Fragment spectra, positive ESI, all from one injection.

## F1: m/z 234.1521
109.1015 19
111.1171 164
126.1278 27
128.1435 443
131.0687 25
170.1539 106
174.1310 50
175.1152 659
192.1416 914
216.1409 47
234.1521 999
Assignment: C11H24NO2S+; most likely C11H23NO2S as [M+H]+. No structure assigned. Observed at 4.3 min.
Peaks:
  111.1171: C8H15+
  128.1435: C8H18N+
  170.1539: C10H20NO+ (loss of CH4OS)
  174.1310: C9H20NS+ (loss of C2H4O2)
  175.1152: C9H19OS+ (loss of C2H5NO)
  192.1416: C9H22NOS+ (loss of C2H2O)
  234.1521: precursor
Structure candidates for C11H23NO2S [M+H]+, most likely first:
  CC(=O)NCCCCCCCCS(C)=O (in silico), p=21%
  something else, p=79%

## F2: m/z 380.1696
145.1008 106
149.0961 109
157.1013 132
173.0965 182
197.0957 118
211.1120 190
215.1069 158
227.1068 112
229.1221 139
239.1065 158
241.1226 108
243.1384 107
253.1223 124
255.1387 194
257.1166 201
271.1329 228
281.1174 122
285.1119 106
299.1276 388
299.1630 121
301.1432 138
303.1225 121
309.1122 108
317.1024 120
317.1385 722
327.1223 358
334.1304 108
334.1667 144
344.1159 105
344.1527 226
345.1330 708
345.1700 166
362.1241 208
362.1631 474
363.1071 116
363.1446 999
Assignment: No annotation. Observed at 4.3 min.

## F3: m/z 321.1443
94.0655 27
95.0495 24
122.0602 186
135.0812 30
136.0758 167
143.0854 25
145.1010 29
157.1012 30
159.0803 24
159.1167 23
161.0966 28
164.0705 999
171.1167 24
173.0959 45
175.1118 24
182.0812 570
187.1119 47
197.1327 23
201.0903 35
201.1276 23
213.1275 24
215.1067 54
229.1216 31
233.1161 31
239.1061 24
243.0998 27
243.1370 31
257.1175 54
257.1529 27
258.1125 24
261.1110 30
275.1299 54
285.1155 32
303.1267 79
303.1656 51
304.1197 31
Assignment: Ion formula C16H21N2O5+; adduct and structure open. Observed at 4.3 min.
Peaks:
  122.0602: C7H8NO+
  136.0758: C8H10NO+
  164.0705: C9H10NO2+
  173.0959: C12H13O+
  182.0812: C9H12NO3+
  187.1119: C13H15O+
  215.1067: C14H15O2+

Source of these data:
Source given for the study: environmental samples
MS platform: Q Exactive
Preparation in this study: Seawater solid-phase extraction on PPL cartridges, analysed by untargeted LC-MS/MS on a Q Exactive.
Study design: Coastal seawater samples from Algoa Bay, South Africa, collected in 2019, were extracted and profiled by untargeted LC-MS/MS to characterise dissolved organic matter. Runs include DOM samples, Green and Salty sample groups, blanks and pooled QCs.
Extract: PPL solid-phase extraction
Material: coastal sea water DOM
Project: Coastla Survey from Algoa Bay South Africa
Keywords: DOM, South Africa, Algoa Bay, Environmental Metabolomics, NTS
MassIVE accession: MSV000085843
